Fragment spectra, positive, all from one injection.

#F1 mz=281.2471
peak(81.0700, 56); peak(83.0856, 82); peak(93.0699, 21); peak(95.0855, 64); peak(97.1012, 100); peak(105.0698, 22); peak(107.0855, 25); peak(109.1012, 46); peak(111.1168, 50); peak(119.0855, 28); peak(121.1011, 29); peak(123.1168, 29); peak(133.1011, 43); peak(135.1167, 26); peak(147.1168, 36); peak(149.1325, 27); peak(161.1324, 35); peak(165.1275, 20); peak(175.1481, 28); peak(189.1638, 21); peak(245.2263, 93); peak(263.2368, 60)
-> The ion is C18H33O2+. Likely class: Fatty Acyls. Observed at 6.4 min.
Peak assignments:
- 81.0700 C6H9+
- 83.0856 C6H11+
- 93.0699 C7H9+
- 95.0855 C7H11+
- 97.1012 C7H13+
- 105.0698 C8H9+
- 107.0855 C8H11+
- 109.1012 C8H13+
- 111.1168 C8H15+
- 119.0855 C9H11+
- 121.1011 C9H13+
- 123.1168 C9H15+
- 133.1011 C10H13+
- 135.1167 C10H15+
- 147.1168 C11H15+
- 149.1325 C11H17+
- 165.1275 C11H17O+
- 245.2263 C18H29+ (loss of 2 H2O)
- 263.2368 C18H31O+ (loss of H2O)

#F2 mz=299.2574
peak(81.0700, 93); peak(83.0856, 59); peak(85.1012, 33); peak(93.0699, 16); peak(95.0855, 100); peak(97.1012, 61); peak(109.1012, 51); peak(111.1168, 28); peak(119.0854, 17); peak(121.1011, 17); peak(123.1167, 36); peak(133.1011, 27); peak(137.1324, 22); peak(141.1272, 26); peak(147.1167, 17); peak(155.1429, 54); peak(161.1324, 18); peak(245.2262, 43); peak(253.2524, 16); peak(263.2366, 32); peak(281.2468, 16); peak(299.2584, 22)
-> The ion is C18H35O3+. Observed at 5.8 min.
Peak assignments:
- 81.0700 C6H9+
- 83.0856 C6H11+
- 85.1012 C6H13+
- 93.0699 C7H9+
- 95.0855 C7H11+
- 97.1012 C7H13+
- 109.1012 C8H13+
- 111.1168 C8H15+
- 119.0854 C9H11+
- 121.1011 C9H13+
- 123.1167 C9H15+
- 133.1011 C10H13+
- 137.1324 C10H17+
- 141.1272 C9H17O+
- 147.1167 C11H15+
- 155.1429 C10H19O+
- 161.1324 C12H17+
- 245.2262 C18H29+ (loss of 3 H2O)
- 253.2524 C17H33O+ (loss of CH2O2)
- 263.2366 C18H31O+ (loss of 2 H2O)
- 281.2468 C18H33O2+ (loss of H2O)
- 299.2584 C18H35O3+ precursor

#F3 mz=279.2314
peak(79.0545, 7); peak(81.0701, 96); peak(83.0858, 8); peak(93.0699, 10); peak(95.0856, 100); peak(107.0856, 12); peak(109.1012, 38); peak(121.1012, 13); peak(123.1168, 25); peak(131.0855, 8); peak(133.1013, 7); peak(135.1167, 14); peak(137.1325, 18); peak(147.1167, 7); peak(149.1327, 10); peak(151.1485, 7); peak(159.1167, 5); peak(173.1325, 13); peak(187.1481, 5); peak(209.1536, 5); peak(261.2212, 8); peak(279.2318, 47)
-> FA 18:3, C18H30O2, [M+H]+ (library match). Compound class: fatty acid. Observed at 7.2 min.
Peak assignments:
- 79.0545 C6H7+
- 81.0701 C6H9+
- 83.0858 C6H11+
- 93.0699 C7H9+
- 95.0856 C7H11+
- 107.0856 C8H11+
- 109.1012 C8H13+
- 121.1012 C9H13+
- 123.1168 C9H15+
- 131.0855 C10H11+
- 133.1013 C10H13+
- 135.1167 C10H15+
- 137.1325 C10H17+
- 147.1167 C11H15+
- 149.1327 C11H17+
- 151.1485 C11H19+
- 209.1536 C13H21O2+ (loss of C5H10)
- 261.2212 C18H29O+ (loss of H2O)
- 279.2318 C18H31O2+ precursor

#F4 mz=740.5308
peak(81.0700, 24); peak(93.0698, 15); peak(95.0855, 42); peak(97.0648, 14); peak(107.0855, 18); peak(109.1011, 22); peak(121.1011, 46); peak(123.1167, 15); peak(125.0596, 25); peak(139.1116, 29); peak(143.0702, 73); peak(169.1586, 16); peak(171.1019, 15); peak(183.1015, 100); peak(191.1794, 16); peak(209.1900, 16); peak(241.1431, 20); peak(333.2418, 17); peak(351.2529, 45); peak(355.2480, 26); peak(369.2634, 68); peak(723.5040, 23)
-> Ion C41H74NO10+, likely [M+NH4]+ of C41H70O10; structure open. Observed at 7.2 min.
Peak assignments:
- 81.0700 C6H9+
- 93.0698 C7H9+
- 95.0855 C7H11+
- 97.0648 C6H9O+
- 107.0855 C8H11+
- 109.1011 C8H13+
- 121.1011 C9H13+
- 123.1167 C9H15+
- 125.0596 C7H9O2+
- 139.1116 C9H15O+
- 143.0702 C7H11O3+
- 169.1586 C11H21O+
- 171.1019 C9H15O3+
- 183.1015 C10H15O3+
- 191.1794 C14H23+
- 209.1900 C14H25O+
- 241.1431 C13H21O4+
- 333.2418 C21H33O3+
- 351.2529 C21H35O4+
- 355.2480 C20H35O5+
- 369.2634 C21H37O5+
- 723.5040 C41H71O10+ (loss of NH3)

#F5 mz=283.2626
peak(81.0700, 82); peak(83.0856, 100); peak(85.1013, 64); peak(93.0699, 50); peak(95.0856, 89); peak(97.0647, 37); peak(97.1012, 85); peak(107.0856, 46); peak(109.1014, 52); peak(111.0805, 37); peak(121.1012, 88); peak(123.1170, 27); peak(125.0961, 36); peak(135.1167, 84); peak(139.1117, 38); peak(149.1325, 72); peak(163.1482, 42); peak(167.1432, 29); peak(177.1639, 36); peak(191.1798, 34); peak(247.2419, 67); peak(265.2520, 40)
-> The ion is C18H35O2+. Observed at 6.9 min.
Peak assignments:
- 81.0700 C6H9+
- 83.0856 C6H11+
- 85.1013 C6H13+
- 93.0699 C7H9+
- 95.0856 C7H11+
- 97.0647 C6H9O+
- 97.1012 C7H13+
- 107.0856 C8H11+
- 109.1014 C8H13+
- 111.0805 C7H11O+
- 121.1012 C9H13+
- 123.1170 C9H15+
- 125.0961 C8H13O+
- 135.1167 C10H15+
- 139.1117 C9H15O+
- 149.1325 C11H17+
- 167.1432 C11H19O+
- 247.2419 C18H31+ (loss of 2 H2O)
- 265.2520 C18H33O+ (loss of H2O)

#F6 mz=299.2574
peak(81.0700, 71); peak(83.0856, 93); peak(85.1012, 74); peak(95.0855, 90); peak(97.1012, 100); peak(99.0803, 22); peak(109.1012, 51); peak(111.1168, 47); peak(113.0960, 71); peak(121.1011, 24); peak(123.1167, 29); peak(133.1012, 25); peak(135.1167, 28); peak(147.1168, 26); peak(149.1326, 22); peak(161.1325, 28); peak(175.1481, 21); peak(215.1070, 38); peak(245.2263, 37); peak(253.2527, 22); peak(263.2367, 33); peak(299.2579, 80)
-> The ion is C18H35O3+. Observed at 5.7 min.
Peak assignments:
- 81.0700 C6H9+
- 83.0856 C6H11+
- 85.1012 C6H13+
- 95.0855 C7H11+
- 97.1012 C7H13+
- 99.0803 C6H11O+
- 109.1012 C8H13+
- 111.1168 C8H15+
- 113.0960 C7H13O+
- 121.1011 C9H13+
- 123.1167 C9H15+
- 133.1012 C10H13+
- 135.1167 C10H15+
- 147.1168 C11H15+
- 149.1326 C11H17+
- 161.1325 C12H17+
- 245.2263 C18H29+ (loss of 3 H2O)
- 253.2527 C17H33O+ (loss of CH2O2)
- 263.2367 C18H31O+ (loss of 2 H2O)
- 299.2579 C18H35O3+ precursor

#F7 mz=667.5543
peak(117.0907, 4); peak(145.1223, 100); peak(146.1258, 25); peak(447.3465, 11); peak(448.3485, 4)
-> No annotation. Observed at 7.0 min.

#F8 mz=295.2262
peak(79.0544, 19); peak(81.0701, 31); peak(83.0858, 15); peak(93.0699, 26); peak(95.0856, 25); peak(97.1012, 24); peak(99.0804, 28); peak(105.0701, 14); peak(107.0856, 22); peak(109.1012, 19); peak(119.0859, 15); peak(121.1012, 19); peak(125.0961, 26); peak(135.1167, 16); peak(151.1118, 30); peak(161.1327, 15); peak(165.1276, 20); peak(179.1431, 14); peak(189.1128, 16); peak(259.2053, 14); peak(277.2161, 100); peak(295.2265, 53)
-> The ion is C18H31O3+. Observed at 7.3 min.
Peak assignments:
- 79.0544 C6H7+
- 81.0701 C6H9+
- 83.0858 C6H11+
- 93.0699 C7H9+
- 95.0856 C7H11+
- 97.1012 C7H13+
- 99.0804 C6H11O+
- 105.0701 C8H9+
- 107.0856 C8H11+
- 109.1012 C8H13+
- 119.0859 C9H11+
- 121.1012 C9H13+
- 125.0961 C8H13O+
- 135.1167 C10H15+
- 151.1118 C10H15O+
- 161.1327 C12H17+
- 165.1276 C11H17O+
- 179.1431 C12H19O+
- 259.2053 C18H27O+ (loss of 2 H2O)
- 277.2161 C18H29O2+ (loss of H2O)
- 295.2265 C18H31O3+ precursor

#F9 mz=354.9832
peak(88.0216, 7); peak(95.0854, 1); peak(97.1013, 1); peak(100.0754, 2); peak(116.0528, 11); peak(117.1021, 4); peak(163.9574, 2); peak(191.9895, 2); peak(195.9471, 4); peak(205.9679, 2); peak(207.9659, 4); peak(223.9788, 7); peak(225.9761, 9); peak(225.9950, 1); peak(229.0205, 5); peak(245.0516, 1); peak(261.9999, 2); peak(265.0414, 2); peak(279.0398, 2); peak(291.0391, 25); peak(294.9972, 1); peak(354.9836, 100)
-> Unassigned. Observed at 5.8 min.

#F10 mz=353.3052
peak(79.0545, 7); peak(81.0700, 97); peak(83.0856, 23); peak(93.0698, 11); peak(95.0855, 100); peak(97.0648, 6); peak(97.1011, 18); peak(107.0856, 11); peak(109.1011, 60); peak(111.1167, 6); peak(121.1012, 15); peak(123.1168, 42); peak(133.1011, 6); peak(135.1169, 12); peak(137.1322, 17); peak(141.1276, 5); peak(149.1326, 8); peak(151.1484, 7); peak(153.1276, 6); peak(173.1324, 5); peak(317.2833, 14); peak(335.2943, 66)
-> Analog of FA 20:2; mass difference +44.0262, +C2H4O. Likely C22H40O3, observed as [M+H]+. The formula is firmer than the structure. Observed at 6.5 min.
Peak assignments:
- 79.0545 C6H7+
- 81.0700 C6H9+
- 83.0856 C6H11+
- 93.0698 C7H9+
- 95.0855 C7H11+
- 97.0648 C6H9O+
- 97.1011 C7H13+
- 107.0856 C8H11+
- 109.1011 C8H13+
- 111.1167 C8H15+
- 121.1012 C9H13+
- 123.1168 C9H15+
- 133.1011 C10H13+
- 135.1169 C10H15+
- 137.1322 C10H17+
- 141.1276 C9H17O+
- 149.1326 C11H17+
- 151.1484 C11H19+
- 153.1276 C10H17O+
- 317.2833 C22H37O+ (loss of 2 H2O)
- 335.2943 C22H39O2+ (loss of H2O)

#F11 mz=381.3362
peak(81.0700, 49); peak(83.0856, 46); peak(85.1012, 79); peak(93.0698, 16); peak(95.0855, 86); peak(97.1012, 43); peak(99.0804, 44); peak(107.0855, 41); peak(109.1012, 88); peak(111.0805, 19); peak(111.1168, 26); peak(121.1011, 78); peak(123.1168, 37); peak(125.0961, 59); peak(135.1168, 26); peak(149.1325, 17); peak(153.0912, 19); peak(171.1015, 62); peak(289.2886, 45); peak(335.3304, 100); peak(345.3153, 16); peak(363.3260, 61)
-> The ion is C24H45O3+. Observed at 7.2 min.
Peak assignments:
- 81.0700 C6H9+
- 83.0856 C6H11+
- 85.1012 C6H13+
- 93.0698 C7H9+
- 95.0855 C7H11+
- 97.1012 C7H13+
- 99.0804 C6H11O+
- 107.0855 C8H11+
- 109.1012 C8H13+
- 111.0805 C7H11O+
- 111.1168 C8H15+
- 121.1011 C9H13+
- 123.1168 C9H15+
- 125.0961 C8H13O+
- 135.1168 C10H15+
- 149.1325 C11H17+
- 153.0912 C9H13O2+
- 171.1015 C9H15O3+
- 289.2886 C21H37+ (loss of C3H8O3)
- 335.3304 C23H43O+ (loss of CH2O2)
- 345.3153 C24H41O+ (loss of 2 H2O)
- 363.3260 C24H43O2+ (loss of H2O)

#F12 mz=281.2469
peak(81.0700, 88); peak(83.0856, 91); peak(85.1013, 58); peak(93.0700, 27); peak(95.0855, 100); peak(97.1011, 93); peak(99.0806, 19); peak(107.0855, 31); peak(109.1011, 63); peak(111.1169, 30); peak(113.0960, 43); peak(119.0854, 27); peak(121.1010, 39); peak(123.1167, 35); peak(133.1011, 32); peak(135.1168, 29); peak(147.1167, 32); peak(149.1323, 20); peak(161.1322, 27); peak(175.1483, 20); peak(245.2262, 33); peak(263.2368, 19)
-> The ion is C18H33O2+. Likely class: Fatty Acyls. Observed at 5.7 min.
Peak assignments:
- 81.0700 C6H9+
- 83.0856 C6H11+
- 85.1013 C6H13+
- 93.0700 C7H9+
- 95.0855 C7H11+
- 97.1011 C7H13+
- 99.0806 C6H11O+
- 107.0855 C8H11+
- 109.1011 C8H13+
- 111.1169 C8H15+
- 113.0960 C7H13O+
- 119.0854 C9H11+
- 121.1010 C9H13+
- 123.1167 C9H15+
- 133.1011 C10H13+
- 135.1168 C10H15+
- 147.1167 C11H15+
- 149.1323 C11H17+
- 245.2262 C18H29+ (loss of 2 H2O)
- 263.2368 C18H31O+ (loss of H2O)

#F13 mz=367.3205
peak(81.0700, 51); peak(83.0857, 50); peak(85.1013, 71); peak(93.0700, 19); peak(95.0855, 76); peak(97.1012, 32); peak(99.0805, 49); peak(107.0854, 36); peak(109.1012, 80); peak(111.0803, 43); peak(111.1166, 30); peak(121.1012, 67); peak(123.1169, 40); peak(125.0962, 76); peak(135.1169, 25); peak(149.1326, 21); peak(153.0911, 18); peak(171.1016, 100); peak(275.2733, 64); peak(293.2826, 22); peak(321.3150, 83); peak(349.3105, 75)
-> The ion is C23H43O3+. Observed at 6.8 min.
Peak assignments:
- 81.0700 C6H9+
- 83.0857 C6H11+
- 85.1013 C6H13+
- 93.0700 C7H9+
- 95.0855 C7H11+
- 97.1012 C7H13+
- 99.0805 C6H11O+
- 107.0854 C8H11+
- 109.1012 C8H13+
- 111.0803 C7H11O+
- 111.1166 C8H15+
- 121.1012 C9H13+
- 123.1169 C9H15+
- 125.0962 C8H13O+
- 135.1169 C10H15+
- 149.1326 C11H17+
- 153.0911 C9H13O2+
- 171.1016 C9H15O3+
- 275.2733 C20H35+ (loss of C3H8O3)
- 293.2826 C20H37O+ (loss of C3H6O2)
- 321.3150 C22H41O+ (loss of CH2O2)
- 349.3105 C23H41O2+ (loss of H2O)

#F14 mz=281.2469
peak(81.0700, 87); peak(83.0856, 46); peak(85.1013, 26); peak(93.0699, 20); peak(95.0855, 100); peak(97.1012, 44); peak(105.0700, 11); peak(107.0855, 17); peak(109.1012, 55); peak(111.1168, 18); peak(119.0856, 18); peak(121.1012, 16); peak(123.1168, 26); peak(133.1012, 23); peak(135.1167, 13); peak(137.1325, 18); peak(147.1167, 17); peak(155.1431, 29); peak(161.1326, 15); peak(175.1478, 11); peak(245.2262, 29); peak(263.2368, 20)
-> The ion is C18H33O2+. Likely class: Fatty Acyls. Observed at 5.9 min.
Peak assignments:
- 81.0700 C6H9+
- 83.0856 C6H11+
- 85.1013 C6H13+
- 93.0699 C7H9+
- 95.0855 C7H11+
- 97.1012 C7H13+
- 105.0700 C8H9+
- 107.0855 C8H11+
- 109.1012 C8H13+
- 111.1168 C8H15+
- 119.0856 C9H11+
- 121.1012 C9H13+
- 123.1168 C9H15+
- 133.1012 C10H13+
- 135.1167 C10H15+
- 137.1325 C10H17+
- 147.1167 C11H15+
- 155.1431 C10H19O+
- 245.2262 C18H29+ (loss of 2 H2O)
- 263.2368 C18H31O+ (loss of H2O)

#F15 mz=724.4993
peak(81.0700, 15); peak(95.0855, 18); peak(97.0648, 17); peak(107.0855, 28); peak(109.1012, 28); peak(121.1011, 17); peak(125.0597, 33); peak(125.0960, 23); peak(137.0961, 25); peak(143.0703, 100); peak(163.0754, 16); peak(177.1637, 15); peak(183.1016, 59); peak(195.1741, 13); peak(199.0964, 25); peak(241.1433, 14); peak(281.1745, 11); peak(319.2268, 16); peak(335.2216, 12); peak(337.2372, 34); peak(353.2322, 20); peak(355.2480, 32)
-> Ion C40H70NO10+, likely [M+NH4]+ of C40H66O10; structure open. Observed at 7.2 min.
Peak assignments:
- 81.0700 C6H9+
- 95.0855 C7H11+
- 97.0648 C6H9O+
- 107.0855 C8H11+
- 109.1012 C8H13+
- 121.1011 C9H13+
- 125.0597 C7H9O2+
- 125.0960 C8H13O+
- 137.0961 C9H13O+
- 143.0703 C7H11O3+
- 163.0754 C10H11O2+
- 177.1637 C13H21+
- 183.1016 C10H15O3+
- 195.1741 C13H23O+
- 199.0964 C10H15O4+
- 241.1433 C13H21O4+
- 281.1745 C16H25O4+
- 319.2268 C20H31O3+
- 335.2216 C20H31O4+
- 337.2372 C20H33O4+
- 353.2322 C20H33O5+
- 355.2480 C20H35O5+

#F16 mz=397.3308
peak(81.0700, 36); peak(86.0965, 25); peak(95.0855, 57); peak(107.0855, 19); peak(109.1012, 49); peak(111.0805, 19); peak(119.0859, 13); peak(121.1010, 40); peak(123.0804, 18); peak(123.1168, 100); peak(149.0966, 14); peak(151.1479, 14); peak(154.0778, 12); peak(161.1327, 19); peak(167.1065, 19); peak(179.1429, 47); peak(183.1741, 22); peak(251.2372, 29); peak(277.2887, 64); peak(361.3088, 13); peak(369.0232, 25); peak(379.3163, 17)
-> Formula C24H44O4 ([M+H]+), rings plus double bonds: 3. No structure assigned. Observed at 6.9 min.
Peak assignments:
- 81.0700 C6H9+
- 95.0855 C7H11+
- 107.0855 C8H11+
- 109.1012 C8H13+
- 111.0805 C7H11O+
- 119.0859 C9H11+
- 121.1010 C9H13+
- 123.0804 C8H11O+
- 123.1168 C9H15+
- 149.0966 C10H13O+
- 151.1479 C11H19+
- 161.1327 C12H17+
- 167.1065 C10H15O2+
- 179.1429 C12H19O+
- 183.1741 C12H23O+
- 251.2372 C17H31O+
- 277.2887 C20H37+
- 361.3088 C24H41O2+ (loss of 2 H2O)

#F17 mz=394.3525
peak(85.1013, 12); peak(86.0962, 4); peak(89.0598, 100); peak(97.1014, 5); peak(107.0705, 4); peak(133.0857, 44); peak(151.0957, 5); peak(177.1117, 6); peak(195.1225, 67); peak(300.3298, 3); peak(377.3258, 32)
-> Ion C21H48NO5+, likely [M+NH4]+ of C21H44O5; structure open. Likely class: Organooxygen compounds. Observed at 6.2 min.
Peak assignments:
- 85.1013 C6H13+
- 97.1014 C7H13+
- 151.0957 C6H15O4+
- 195.1225 C8H19O5+
- 377.3258 C21H45O5+ (loss of NH3)
Candidates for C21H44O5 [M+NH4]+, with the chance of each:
- 2-[2-[2-(2-tridecoxyethoxy)ethoxy]ethoxy]ethanol, CCCCCCCCCCCCCOCCOCCOCCOCCO: 13%
- 2-[2-[2-(2-tridecan-7-yloxyethoxy)ethoxy]ethoxy]ethanol, CCCCCCC(CCCCCC)OCCOCCOCCOCCO: 6%
- CCCCCCCCCCCC(C)OCCOCCOCCOCCO (in silico): 4%
- something else: 77%

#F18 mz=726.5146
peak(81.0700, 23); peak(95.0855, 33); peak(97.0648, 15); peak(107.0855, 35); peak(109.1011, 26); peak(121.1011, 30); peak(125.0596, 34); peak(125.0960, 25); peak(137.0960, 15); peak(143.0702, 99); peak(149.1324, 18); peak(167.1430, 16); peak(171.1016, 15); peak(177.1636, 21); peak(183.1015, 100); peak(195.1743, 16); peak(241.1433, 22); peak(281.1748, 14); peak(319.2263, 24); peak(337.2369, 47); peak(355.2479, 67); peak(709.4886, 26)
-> The ion is C40H72NO10+. Observed at 7.0 min.
Peak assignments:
- 81.0700 C6H9+
- 95.0855 C7H11+
- 97.0648 C6H9O+
- 107.0855 C8H11+
- 109.1011 C8H13+
- 121.1011 C9H13+
- 125.0596 C7H9O2+
- 125.0960 C8H13O+
- 137.0960 C9H13O+
- 143.0702 C7H11O3+
- 149.1324 C11H17+
- 167.1430 C11H19O+
- 171.1016 C9H15O3+
- 177.1636 C13H21+
- 183.1015 C10H15O3+
- 195.1743 C13H23O+
- 241.1433 C13H21O4+
- 281.1748 C16H25O4+
- 319.2263 C20H31O3+
- 337.2369 C20H33O4+
- 355.2479 C20H35O5+
- 709.4886 C40H69O10+ (loss of NH3)

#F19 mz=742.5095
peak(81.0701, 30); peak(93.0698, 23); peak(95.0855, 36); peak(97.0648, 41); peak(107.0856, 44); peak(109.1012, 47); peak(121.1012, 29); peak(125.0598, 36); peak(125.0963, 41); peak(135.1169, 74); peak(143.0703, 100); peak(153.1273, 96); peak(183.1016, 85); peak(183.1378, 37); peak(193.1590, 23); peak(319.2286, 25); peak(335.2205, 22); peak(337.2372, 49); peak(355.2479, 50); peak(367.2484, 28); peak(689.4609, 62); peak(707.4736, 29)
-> The ion is C40H72NO11+. Observed at 6.5 min.
Peak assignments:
- 81.0701 C6H9+
- 93.0698 C7H9+
- 95.0855 C7H11+
- 97.0648 C6H9O+
- 107.0856 C8H11+
- 109.1012 C8H13+
- 121.1012 C9H13+
- 125.0598 C7H9O2+
- 125.0963 C8H13O+
- 135.1169 C10H15+
- 143.0703 C7H11O3+
- 153.1273 C10H17O+
- 183.1016 C10H15O3+
- 183.1378 C11H19O2+
- 193.1590 C13H21O+
- 319.2286 C23H29N+•
- 335.2205 C20H31O4+
- 337.2372 C20H33O4+
- 355.2479 C20H35O5+
- 367.2484 C21H35O5+
- 689.4609 C40H65O9+ (loss of 2 H2O + NH3)
- 707.4736 C40H67O10+ (loss of H2O + NH3)

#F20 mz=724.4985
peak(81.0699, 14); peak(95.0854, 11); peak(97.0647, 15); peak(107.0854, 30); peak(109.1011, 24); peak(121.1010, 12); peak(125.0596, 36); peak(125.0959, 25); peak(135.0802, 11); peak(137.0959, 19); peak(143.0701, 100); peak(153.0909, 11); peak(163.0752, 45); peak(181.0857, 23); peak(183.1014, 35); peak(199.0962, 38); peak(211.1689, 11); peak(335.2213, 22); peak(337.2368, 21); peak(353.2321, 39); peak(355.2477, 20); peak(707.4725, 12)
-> The ion is C40H70NO10+. Observed at 7.3 min.
Peak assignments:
- 81.0699 C6H9+
- 95.0854 C7H11+
- 97.0647 C6H9O+
- 107.0854 C8H11+
- 109.1011 C8H13+
- 121.1010 C9H13+
- 125.0596 C7H9O2+
- 125.0959 C8H13O+
- 135.0802 C9H11O+
- 137.0959 C9H13O+
- 143.0701 C7H11O3+
- 153.0909 C9H13O2+
- 163.0752 C10H11O2+
- 181.0857 C10H13O3+
- 183.1014 C10H15O3+
- 199.0962 C10H15O4+
- 211.1689 C13H23O2+
- 335.2213 C20H31O4+
- 337.2368 C20H33O4+
- 353.2321 C20H33O5+
- 355.2477 C20H35O5+
- 707.4725 C40H67O10+ (loss of NH3)

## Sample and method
Sample origin: Homo sapiens
Instrument: Q Exactive
Preparation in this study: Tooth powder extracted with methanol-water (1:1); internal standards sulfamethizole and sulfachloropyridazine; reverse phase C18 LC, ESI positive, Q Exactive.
Extract: methanol-water (1:1)
Clinical group: no disease reported
Method: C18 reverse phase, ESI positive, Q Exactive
Material: tooth powder
Project: phase2 1000 teeth
Accession: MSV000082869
